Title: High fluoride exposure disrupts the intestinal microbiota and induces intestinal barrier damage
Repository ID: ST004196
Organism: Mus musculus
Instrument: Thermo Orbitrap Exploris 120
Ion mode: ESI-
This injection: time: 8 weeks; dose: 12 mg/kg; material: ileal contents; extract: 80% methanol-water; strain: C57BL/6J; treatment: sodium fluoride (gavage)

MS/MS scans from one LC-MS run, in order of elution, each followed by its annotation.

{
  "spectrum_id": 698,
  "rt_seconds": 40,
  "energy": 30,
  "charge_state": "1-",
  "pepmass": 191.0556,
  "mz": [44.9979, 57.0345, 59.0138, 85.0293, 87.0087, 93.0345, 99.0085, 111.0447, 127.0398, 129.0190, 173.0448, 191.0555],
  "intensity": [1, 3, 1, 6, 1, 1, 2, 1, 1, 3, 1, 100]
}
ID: Ion C7H11O6-, likely [M-H]- of C7H12O6; structure open.
Peak formulas, by exact mass: 191.0555 precursor; 173.0448 C7H9O5- (loss of H2O); 129.0190 C5H5O4- (loss of C2H6O2); 127.0398 C6H7O3- (loss of CH2O2 + H2O); 111.0447 C6H7O2- (loss of CH4O4); 99.0085 C4H3O3- (loss of C3H8O3); 93.0345 C6H5O- (loss of CH6O5); 87.0087 C3H3O3-; 85.0293 C4H5O2-; 59.0138 C2H3O2-; 57.0345 C3H5O-; 44.9979 CHO2-
Candidates for C7H12O6 [M-H]-, with the chance of each: Quinic acid, O=C(O)C1(O)CC(O)C(O)C(O)C1 (0.32); 3,4,5-trihydroxy-6-methyloxane-2-carboxylic acid, CC1OC(C(=O)O)C(O)C(O)C1O (0.08); 3,4-dihydroxy-5-(1-hydroxyethyl)oxolane-3-carboxylic acid, CC(O)C1OCC(O)(C(=O)O)C1O (0.07); 2,4,5-trihydroxy-6-methyloxane-2-carboxylic acid, CC1OC(O)(C(=O)O)CC(O)C1O (0.06); CC1OC(C(O)C(=O)O)C(O)C1O (in silico) (0.03); not listed (0.44)

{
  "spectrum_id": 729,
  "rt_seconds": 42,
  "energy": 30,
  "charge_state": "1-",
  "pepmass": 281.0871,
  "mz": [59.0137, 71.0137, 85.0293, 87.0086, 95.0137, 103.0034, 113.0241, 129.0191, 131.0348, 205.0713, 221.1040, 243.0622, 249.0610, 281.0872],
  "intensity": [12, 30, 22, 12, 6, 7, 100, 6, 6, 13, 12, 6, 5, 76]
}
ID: Ion C10H17O9-, likely [M-H]- of C10H18O9; structure open.
Peak formulas, by exact mass: 281.0872 precursor; 249.0610 C9H13O8- (loss of CH4O); 205.0713 C8H13O6- (loss of C2H4O3); 131.0348 C5H7O4-; 129.0191 C5H5O4-; 113.0241 C5H5O3-; 103.0034 C3H3O4-; 95.0137 C5H3O2-; 87.0086 C3H3O3-; 85.0293 C4H5O2-; 71.0137 C3H3O2-; 59.0137 C2H3O2-

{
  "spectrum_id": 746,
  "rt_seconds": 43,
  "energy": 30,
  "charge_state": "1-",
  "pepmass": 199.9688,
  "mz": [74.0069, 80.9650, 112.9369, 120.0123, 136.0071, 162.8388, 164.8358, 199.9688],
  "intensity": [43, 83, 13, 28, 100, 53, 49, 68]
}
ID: Ion formula C3H6NO5S2-; adduct and structure open. Likely class: Carboxylic acids and derivatives.
Peak formulas, by exact mass: 199.9688 precursor; 136.0071 C3H6NO3S- (loss of O2S); 120.0123 C3H6NO2S- (loss of SO3); 112.9369 HO3S2- (loss of C3H5NO2); 80.9650 HO3S-; 74.0069 C2H4NS-

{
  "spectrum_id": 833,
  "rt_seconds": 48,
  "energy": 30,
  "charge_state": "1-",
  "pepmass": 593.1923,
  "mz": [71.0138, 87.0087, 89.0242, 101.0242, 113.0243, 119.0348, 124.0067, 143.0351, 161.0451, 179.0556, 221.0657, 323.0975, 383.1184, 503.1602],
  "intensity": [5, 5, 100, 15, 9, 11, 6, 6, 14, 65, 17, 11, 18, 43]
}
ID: Ion formula C21H37O19-; adduct and structure open.
Peak formulas, by exact mass: 503.1602 C18H31O16- (loss of C3H6O3); 383.1184 C14H23O12-; 323.0975 C12H19O10-; 221.0657 C8H13O7-; 179.0556 C6H11O6-; 161.0451 C6H9O5-; 143.0351 C6H7O4-; 119.0348 C4H7O4-; 113.0243 C5H5O3-; 101.0242 C4H5O3-; 89.0242 C3H5O3-; 87.0087 C3H3O3-; 71.0138 C3H3O2-

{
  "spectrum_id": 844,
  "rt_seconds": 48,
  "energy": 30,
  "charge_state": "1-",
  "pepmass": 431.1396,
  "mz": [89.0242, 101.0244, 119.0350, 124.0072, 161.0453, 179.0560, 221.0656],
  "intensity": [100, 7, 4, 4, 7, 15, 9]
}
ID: Best ion formula, uncertain: C15H27O14-.
Peak formulas, by exact mass: 221.0656 C8H13O7-; 179.0560 C6H11O6-; 161.0453 C6H9O5-; 119.0350 C4H7O4-; 101.0244 C4H5O3-; 89.0242 C3H5O3-

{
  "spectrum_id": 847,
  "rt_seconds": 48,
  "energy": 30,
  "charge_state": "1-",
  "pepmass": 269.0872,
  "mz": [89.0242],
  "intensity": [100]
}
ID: Ion formula C9H17O9-; adduct and structure open.
Peak formulas, by exact mass: 89.0242 C3H5O3-

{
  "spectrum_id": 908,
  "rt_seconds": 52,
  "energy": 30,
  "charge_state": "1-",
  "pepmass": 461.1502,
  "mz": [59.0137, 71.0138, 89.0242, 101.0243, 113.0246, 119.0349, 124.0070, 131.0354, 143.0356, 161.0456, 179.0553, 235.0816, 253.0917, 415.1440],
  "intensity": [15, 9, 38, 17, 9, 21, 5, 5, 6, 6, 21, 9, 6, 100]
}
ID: Ion formula C16H29O15-; adduct and structure open. Likely class: Glycerolipids.
Peak formulas, by exact mass: 415.1440 C15H27O13- (loss of CH2O2); 253.0917 C9H17O8-; 235.0816 C9H15O7-; 179.0553 C6H11O6-; 161.0456 C6H9O5-; 143.0356 C6H7O4-; 131.0354 C5H7O4-; 119.0349 C4H7O4-; 113.0246 C5H5O3-; 101.0243 C4H5O3-; 89.0242 C3H5O3-; 71.0138 C3H3O2-; 59.0137 C2H3O2-

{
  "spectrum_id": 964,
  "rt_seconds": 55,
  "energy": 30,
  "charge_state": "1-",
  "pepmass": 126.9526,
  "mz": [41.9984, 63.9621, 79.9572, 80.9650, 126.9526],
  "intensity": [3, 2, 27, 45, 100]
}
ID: Ion CH3O3S2-, likely [M-H]- of CH4O3S2; structure open.
Peak formulas, by exact mass: 126.9526 precursor; 80.9650 HO3S- (loss of CH2S)
Candidates for CH4O3S2 [M-H]-, with the chance of each: sulfanylmethanesulfonic acid, O=S(=O)(O)CS (0.38); sulfosulfanylmethane, CSS(=O)(=O)O (0.37); not listed (0.25)

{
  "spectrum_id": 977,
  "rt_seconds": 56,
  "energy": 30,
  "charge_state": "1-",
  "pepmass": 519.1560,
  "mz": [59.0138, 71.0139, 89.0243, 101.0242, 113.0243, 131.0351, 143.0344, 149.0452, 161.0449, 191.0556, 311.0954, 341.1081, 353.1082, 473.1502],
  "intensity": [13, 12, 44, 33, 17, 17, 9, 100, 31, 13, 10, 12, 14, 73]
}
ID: Ion formula C18H31O17-; adduct and structure open. Likely class: Organooxygen compounds.
Peak formulas, by exact mass: 473.1502 C17H29O15- (loss of CH2O2); 353.1082 C13H21O11-; 341.1081 C12H21O11-; 191.0556 C7H11O6-; 161.0449 C6H9O5-; 149.0452 C5H9O5-; 143.0344 C6H7O4-; 131.0351 C5H7O4-; 113.0243 C5H5O3-; 101.0242 C4H5O3-; 89.0243 C3H5O3-; 71.0139 C3H3O2-; 59.0138 C2H3O2-

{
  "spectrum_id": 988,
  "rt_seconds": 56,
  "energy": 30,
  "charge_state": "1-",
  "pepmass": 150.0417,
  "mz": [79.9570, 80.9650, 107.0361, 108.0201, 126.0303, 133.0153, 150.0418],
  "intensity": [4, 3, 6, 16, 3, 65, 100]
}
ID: Ion formula C5H4N5O-; adduct and structure open.
Peak formulas, by exact mass: 150.0418 precursor; 108.0201 C4H2N3O- (loss of CH2N2); 107.0361 C4H3N4- (loss of HNCO)

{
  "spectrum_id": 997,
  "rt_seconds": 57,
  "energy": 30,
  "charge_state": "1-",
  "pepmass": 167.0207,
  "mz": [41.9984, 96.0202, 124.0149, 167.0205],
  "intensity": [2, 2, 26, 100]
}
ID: Best structure, with high confidence: Uric acid, O=c1[nH]c(=O)c2[nH]c(O)nc2[nH]1 (C5H4N4O3, [M-H]-). Likely class: Imidazopyrimidines.
Peak formulas, by exact mass: 167.0205 precursor; 124.0149 C4H2N3O2- (loss of HNCO); 96.0202 C3H2N3O- (loss of C2HNO2); 41.9984 CNO- cyanate
Candidates for C5H4N4O3 [M-H]-, with the chance of each: Uric acid, O=c1[nH]c(=O)c2[nH]c(O)nc2[nH]1 (0.95); not listed (0.05)

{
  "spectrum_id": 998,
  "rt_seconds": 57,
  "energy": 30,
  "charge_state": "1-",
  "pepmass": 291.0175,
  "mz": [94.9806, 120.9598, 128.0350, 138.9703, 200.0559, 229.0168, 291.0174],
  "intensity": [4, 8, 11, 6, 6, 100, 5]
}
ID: Ion C10H11O8S-, likely [M-H]- of C10H12O8S; structure open.
Peak formulas, by exact mass: 291.0174 precursor; 229.0168 C9H9O5S- (loss of CH2O3); 138.9703 C2H3O5S-; 120.9598 C2HO4S-; 94.9806 CH3O3S-
Candidates for C10H12O8S [M-H]-, with the chance of each: COc1cc(C(O)C(C(=O)O)S(=O)(=O)O)ccc1O (in silico) (0.20); not listed (0.80)

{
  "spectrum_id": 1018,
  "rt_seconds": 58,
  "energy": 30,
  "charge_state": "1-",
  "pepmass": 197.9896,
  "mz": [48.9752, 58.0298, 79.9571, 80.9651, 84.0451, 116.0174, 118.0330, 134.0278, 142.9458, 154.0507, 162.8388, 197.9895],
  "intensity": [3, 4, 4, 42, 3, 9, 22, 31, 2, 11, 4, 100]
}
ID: Ion C4H8NO4S2-, likely [M-H]- of C4H9NO4S2; structure open. Likely class: Carboxylic acids and derivatives.
Peak formulas, by exact mass: 197.9895 precursor; 134.0278 C4H8NO2S- (loss of O2S); 118.0330 C4H8NOS- (loss of SO3); 116.0174 C4H6NOS- (loss of H2O3S); 84.0451 C4H6NO-; 80.9651 HO3S-; 58.0298 C2H4NO-; 48.9752 HOS-
Candidates for C4H9NO4S2 [M-H]-, with the chance of each: 1-oxo-1-(2-sulfosulfanylethylamino)ethane, CC(=O)NCCSS(=O)(=O)O (in silico) (0.20); not listed (0.80)

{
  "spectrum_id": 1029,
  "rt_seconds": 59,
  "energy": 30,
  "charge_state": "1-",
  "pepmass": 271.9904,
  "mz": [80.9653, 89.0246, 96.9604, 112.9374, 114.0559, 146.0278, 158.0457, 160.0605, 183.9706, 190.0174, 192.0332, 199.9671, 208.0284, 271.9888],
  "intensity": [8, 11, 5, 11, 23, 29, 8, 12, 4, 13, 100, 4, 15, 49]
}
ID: Ion C6H10NO7S2-, likely [M-H]- of C6H11NO7S2; structure open. Likely class: Carboxylic acids and derivatives.
Peak formulas, by exact mass: 271.9888 precursor; 208.0284 C6H10NO5S- (loss of O2S); 192.0332 C6H10NO4S- (loss of SO3); 190.0174 C6H8NO4S- (loss of H2O3S); 160.0605 C6H10NO4-; 158.0457 C6H8NO4-; 146.0278 C5H8NO2S-; 114.0559 C5H8NO2-; 112.9374 HO3S2-; 96.9604 HO4S-; 89.0246 C3H5O3-; 80.9653 HO3S-
Candidates for C6H11NO7S2 [M-H]-, with the chance of each: CC(O)C(=O)NC(CSS(=O)(=O)O)C(=O)O (in silico) (0.16); CC(NC(CSS(=O)(=O)O)C(=O)O)C(=O)O (in silico) (0.04); not listed (0.80)

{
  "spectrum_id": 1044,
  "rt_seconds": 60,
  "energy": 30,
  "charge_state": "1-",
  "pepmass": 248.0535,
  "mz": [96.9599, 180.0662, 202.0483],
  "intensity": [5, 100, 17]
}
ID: Ion formula C10H11NNaO5-; adduct and structure open. Likely class: Carboxylic acids and derivatives. This ion alone may not settle the call.
Peak formulas, by exact mass: 202.0483 C9H9NNaO3- (loss of CH2O2); 180.0662 C9H10NO3- (loss of CHNaO2)

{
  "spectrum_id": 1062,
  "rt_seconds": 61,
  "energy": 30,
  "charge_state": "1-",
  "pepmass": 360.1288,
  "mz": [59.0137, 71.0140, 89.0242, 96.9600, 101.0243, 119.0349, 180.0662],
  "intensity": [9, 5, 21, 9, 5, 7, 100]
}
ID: Formula only (level 4): ion C15H22NO9-; adduct uncertain.
Peak formulas, by exact mass: 180.0662 C9H10NO3-; 119.0349 C4H7O4-; 101.0243 C4H5O3-; 89.0242 C3H5O3-; 71.0140 C3H3O2-; 59.0137 C2H3O2-

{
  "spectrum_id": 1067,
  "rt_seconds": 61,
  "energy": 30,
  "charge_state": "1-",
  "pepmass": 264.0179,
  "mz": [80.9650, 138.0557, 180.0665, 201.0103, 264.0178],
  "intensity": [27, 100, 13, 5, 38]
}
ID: Formula only (level 4): C8H11NO7S, [M-H]-.
Peak formulas, by exact mass: 264.0178 precursor; 138.0557 C7H8NO2-; 80.9650 HO3S-

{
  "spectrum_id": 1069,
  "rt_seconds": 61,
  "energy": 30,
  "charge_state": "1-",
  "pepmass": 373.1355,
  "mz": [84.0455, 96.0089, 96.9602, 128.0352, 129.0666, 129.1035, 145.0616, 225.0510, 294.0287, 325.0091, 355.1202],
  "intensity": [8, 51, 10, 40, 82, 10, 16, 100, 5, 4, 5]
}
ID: Ion C14H21N4O8-, likely [M-H]- of C14H22N4O8; structure open.
Peak formulas, by exact mass: 225.0510 C9H9N2O5-; 145.0616 C5H9N2O3-; 129.1035 C6H13N2O-; 129.0666 C5H9N2O2-; 128.0352 C5H6NO3-; 96.0089 C4H2NO2-; 84.0455 C4H6NO-
Candidates for C14H22N4O8 [M-H]-, with the chance of each: CC(=O)NC(C)C(=O)NC(CC(=O)O)C(=O)NC(CCC(N)=O)C(=O)O (in silico) (0.16); NC(=O)CCC(NC(=O)C(CC(=O)O)NC(=O)C1CC(O)CN1)C(=O)O (in silico) (0.04); not listed (0.80)

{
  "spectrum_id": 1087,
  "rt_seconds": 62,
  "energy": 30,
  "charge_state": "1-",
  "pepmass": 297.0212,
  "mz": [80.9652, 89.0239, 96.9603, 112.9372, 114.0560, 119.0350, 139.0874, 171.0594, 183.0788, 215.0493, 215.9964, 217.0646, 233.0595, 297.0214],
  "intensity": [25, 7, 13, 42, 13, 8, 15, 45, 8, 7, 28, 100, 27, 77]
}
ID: Ion C8H13N2O6S2-, likely [M-H]- of C8H14N2O6S2; structure open. Likely class: Carboxylic acids and derivatives.
Peak formulas, by exact mass: 297.0214 precursor; 233.0595 C8H13N2O4S- (loss of O2S); 217.0646 C8H13N2O3S- (loss of SO3); 215.9964 C7H6NO5S- (loss of CH7NOS); 215.0493 C8H11N2O3S- (loss of H2O3S); 171.0594 C7H11N2OS-; 139.0874 C7H11N2O-; 119.0350 C4H7O4-; 114.0560 C5H8NO2-; 112.9372 HO3S2-; 96.9603 HO4S-; 89.0239 C3H5O3-; 80.9652 HO3S-
Candidates for C8H14N2O6S2 [M-H]-, with the chance of each: NC(CSS(=O)(=O)O)C(=O)N1CCCC1C(=O)O (in silico) (0.22); not listed (0.78)

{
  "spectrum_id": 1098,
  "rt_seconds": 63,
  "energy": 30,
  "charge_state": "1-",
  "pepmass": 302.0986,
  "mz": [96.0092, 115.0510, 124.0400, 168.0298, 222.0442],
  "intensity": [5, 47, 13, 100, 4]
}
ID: Ion C11H16N3O7-, likely [M-H]- of C11H17N3O7; structure open.
Peak formulas, by exact mass: 168.0298 C7H6NO4-; 124.0400 C6H6NO2-; 115.0510 C4H7N2O2-; 96.0092 C4H2NO2-
Candidates for C11H17N3O7 [M-H]-, with the chance of each: CC(=O)NCC(=O)NC(CC(=O)O)C(=O)NC(C)C(=O)O (in silico) (0.18); not listed (0.82)

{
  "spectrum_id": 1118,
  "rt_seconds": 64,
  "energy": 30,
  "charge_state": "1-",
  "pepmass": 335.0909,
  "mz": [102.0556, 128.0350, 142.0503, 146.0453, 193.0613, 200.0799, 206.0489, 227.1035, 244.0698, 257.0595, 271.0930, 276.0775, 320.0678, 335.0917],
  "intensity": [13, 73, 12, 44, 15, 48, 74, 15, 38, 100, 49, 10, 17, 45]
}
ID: Ion C12H19N2O7S-, likely [M-H]- of C12H20N2O7S; structure open.
Peak formulas, by exact mass: 335.0917 precursor; 320.0678 C11H16N2O7S-•; 271.0930 C11H15N2O6- (loss of CH4OS); 257.0595 C10H13N2O4S- (loss of C2H6O3); 244.0698 C9H12N2O6-•; 227.1035 C10H15N2O4-; 206.0489 C7H12NO4S-; 200.0799 C8H12N2O4-•; 193.0613 C9H9N2O3-; 146.0453 C5H8NO4-; 142.0503 C6H8NO3-; 128.0350 C5H6NO3-; 102.0556 C4H8NO2-
Candidates for C12H20N2O7S [M-H]-, with the chance of each: CC(=O)NC(CCS(C)=O)C(=O)NC(CCC(=O)O)C(=O)O (in silico) (0.18); not listed (0.82)

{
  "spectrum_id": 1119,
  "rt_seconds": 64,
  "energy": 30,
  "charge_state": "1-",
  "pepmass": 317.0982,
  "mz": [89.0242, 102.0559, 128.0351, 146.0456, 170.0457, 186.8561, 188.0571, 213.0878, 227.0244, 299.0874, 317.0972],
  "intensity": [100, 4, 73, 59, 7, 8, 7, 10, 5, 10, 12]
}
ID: Ion C12H17N2O8-, likely [M-H]- of C12H18N2O8; structure open. Likely class: Carboxylic acids and derivatives.
Peak formulas, by exact mass: 317.0972 precursor; 299.0874 C12H15N2O7- (loss of H2O); 213.0878 C9H13N2O4-; 170.0457 C7H8NO4-; 146.0456 C5H8NO4-; 128.0351 C5H6NO3-; 102.0559 C4H8NO2-; 89.0242 C3H5O3-
Candidates for C12H18N2O8 [M-H]-, with the chance of each: CC(=O)NC(CCC(=O)NC(CCC(=O)O)C(=O)O)C(=O)O (in silico) (0.14); CC(=O)NC(CCC(=O)O)C(=O)NC(CCC(=O)O)C(=O)O (0.09); not listed (0.77)

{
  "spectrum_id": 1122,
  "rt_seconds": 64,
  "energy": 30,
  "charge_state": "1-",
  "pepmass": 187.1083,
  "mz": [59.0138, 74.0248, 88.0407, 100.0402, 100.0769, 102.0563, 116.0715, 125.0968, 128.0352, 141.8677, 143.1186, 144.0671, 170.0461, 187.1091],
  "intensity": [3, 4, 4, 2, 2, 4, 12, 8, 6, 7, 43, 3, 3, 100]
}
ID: Ion formula C8H15N2O3-; adduct and structure open. Likely class: Carboxylic acids and derivatives.
Peak formulas, by exact mass: 187.1091 precursor; 144.0671 C6H10NO3- (loss of C2H5N); 143.1186 C7H15N2O- (loss of CO2); 128.0352 C5H6NO3- (loss of C3H9N); 116.0715 C5H10NO2- (loss of C3H5NO); 102.0563 C4H8NO2- (loss of C4H7NO); 100.0769 C5H10NO- (loss of C3H5NO2); 100.0402 C4H6NO2- (loss of C4H9NO); 88.0407 C3H6NO2- (loss of C5H9NO); 74.0248 C2H4NO2-; 59.0138 C2H3O2-

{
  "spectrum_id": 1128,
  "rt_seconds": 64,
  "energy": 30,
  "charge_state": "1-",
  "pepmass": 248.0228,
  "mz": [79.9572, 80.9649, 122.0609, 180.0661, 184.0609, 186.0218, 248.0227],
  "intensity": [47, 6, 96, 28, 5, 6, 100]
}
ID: Best ion formula, uncertain: C8H10NO6S-.
Peak formulas, by exact mass: 248.0227 precursor; 186.0218 C7H8NO3S- (loss of CH2O3); 184.0609 C8H10NO4- (loss of O2S); 122.0609 C7H8NO-; 80.9649 HO3S-

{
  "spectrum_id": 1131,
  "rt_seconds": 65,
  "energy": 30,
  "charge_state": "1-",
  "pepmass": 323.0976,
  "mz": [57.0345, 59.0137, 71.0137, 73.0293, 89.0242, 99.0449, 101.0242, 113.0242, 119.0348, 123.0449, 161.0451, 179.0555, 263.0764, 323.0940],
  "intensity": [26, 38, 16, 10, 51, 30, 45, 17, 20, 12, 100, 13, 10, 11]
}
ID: Ion formula C12H19O10-; adduct and structure open.
Peak formulas, by exact mass: 323.0940 precursor; 263.0764 C10H15O8- (loss of C2H4O2); 179.0555 C6H11O6-; 161.0451 C6H9O5-; 123.0449 C7H7O2-; 119.0348 C4H7O4-; 113.0242 C5H5O3-; 101.0242 C4H5O3-; 99.0449 C5H7O2-; 89.0242 C3H5O3-; 73.0293 C3H5O2-; 71.0137 C3H3O2-; 59.0137 C2H3O2-; 57.0345 C3H5O-

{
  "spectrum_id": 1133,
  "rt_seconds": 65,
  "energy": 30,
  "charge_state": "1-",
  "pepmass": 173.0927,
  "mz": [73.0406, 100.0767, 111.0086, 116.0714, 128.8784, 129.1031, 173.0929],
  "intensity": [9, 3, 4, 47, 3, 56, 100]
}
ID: Ion formula C7H13N2O3-; adduct and structure open. Likely class: Carboxylic acids and derivatives. Possibly formed in the source.
Peak formulas, by exact mass: 173.0929 precursor; 129.1031 C6H13N2O- (loss of CO2); 116.0714 C5H10NO2- (loss of C2H3NO); 100.0767 C5H10NO- (loss of C2H3NO2); 73.0406 C2H5N2O-

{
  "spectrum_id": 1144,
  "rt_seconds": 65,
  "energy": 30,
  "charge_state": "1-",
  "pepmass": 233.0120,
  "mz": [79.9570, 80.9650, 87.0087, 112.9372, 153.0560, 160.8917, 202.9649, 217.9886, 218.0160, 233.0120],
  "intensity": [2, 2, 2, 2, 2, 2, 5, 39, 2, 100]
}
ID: Ion C8H9O6S-, likely [M-H]- of C8H10O6S; structure open.
Peak formulas, by exact mass: 233.0120 precursor; 217.9886 C7H6O6S-•; 153.0560 C8H9O3- (loss of SO3); 87.0087 C3H3O3-; 80.9650 HO3S-

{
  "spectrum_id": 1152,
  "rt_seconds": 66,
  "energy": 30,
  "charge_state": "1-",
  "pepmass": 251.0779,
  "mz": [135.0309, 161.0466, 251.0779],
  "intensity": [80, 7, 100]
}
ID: Ion formula C10H11N4O4-; adduct and structure open. Likely class: Purine nucleosides.
Peak formulas, by exact mass: 251.0779 precursor; 161.0466 C7H5N4O- (loss of C3H6O3); 135.0309 C5H3N4O-

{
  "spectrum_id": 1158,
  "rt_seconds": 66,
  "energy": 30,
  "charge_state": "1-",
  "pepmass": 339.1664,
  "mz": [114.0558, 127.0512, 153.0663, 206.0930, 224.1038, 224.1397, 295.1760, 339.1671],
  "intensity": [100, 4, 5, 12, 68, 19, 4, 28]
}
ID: Ion formula C15H23N4O5-; adduct and structure open. Likely class: Polypeptides.
Peak formulas, by exact mass: 339.1671 precursor; 295.1760 C14H23N4O3- (loss of CO2); 224.1397 C11H18N3O2-; 224.1038 C10H14N3O3-; 206.0930 C10H12N3O2-; 153.0663 C7H9N2O2-; 127.0512 C5H7N2O2-; 114.0558 C5H8NO2-

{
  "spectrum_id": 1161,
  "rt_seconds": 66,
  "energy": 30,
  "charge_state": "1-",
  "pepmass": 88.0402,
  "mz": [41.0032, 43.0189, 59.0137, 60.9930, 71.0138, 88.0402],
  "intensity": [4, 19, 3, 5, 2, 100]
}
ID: Ion formula C3H6NO2-; adduct and structure open. Possibly formed in the source.
Peak formulas, by exact mass: 88.0402 precursor; 71.0138 C3H3O2- (loss of NH3); 59.0137 C2H3O2- (loss of CH3N); 43.0189 C2H3O- (loss of CH3NO); 41.0032 C2HO- (loss of CH5NO)

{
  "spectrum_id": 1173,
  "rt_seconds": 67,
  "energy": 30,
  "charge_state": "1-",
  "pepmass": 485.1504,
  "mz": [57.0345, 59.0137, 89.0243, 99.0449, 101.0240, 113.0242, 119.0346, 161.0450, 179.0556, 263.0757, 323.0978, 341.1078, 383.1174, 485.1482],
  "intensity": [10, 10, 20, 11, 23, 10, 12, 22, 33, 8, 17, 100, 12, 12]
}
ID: Ion formula C18H29O15-; adduct and structure open.
Peak formulas, by exact mass: 485.1482 precursor; 341.1078 C12H21O11-; 323.0978 C12H19O10-; 263.0757 C10H15O8-; 179.0556 C6H11O6-; 161.0450 C6H9O5-; 119.0346 C4H7O4-; 113.0242 C5H5O3-; 101.0240 C4H5O3-; 99.0449 C5H7O2-; 89.0243 C3H5O3-; 59.0137 C2H3O2-; 57.0345 C3H5O-

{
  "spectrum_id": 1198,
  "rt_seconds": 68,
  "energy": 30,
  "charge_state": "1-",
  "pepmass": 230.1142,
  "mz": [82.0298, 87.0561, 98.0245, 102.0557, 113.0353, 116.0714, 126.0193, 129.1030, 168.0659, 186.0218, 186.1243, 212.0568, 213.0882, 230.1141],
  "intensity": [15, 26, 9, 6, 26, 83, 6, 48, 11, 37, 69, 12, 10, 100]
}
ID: Ion formula C9H16N3O4-; adduct and structure open. Likely class: Carboxylic acids and derivatives.
Peak formulas, by exact mass: 230.1141 precursor; 213.0882 C9H13N2O4- (loss of NH3); 186.1243 C8H16N3O2- (loss of CO2); 168.0659 C8H10NO3- (loss of CH6N2O); 129.1030 C6H13N2O-; 126.0193 C5H4NO3-; 116.0714 C5H10NO2-; 113.0353 C4H5N2O2-; 102.0557 C4H8NO2-; 98.0245 C4H4NO2-; 87.0561 C3H7N2O-; 82.0298 C4H4NO-

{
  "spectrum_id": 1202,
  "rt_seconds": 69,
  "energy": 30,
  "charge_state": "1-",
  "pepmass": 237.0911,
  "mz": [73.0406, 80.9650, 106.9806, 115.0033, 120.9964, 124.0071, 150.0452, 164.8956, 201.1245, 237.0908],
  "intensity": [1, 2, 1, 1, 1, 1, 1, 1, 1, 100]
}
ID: Ion C8H17N2O4S-, likely [M-H]- of C8H18N2O4S; structure open.
Peak formulas, by exact mass: 237.0908 precursor; 124.0071 C2H6NO3S-; 120.9964 C3H5O3S-; 115.0033 C4H3O4-; 106.9806 C2H3O3S-; 80.9650 HO3S-; 73.0406 C2H5N2O-
Candidates for C8H18N2O4S [M-H]-, with the chance of each: NCCCCCC(=O)NCCS(=O)(=O)O (in silico) (0.06); 4-(2-Hydroxyethyl)-1-piperazineethanesulfonic acid, O=S(=O)(O)CCN1CCN(CCO)CC1 (0.05); not listed (0.89)
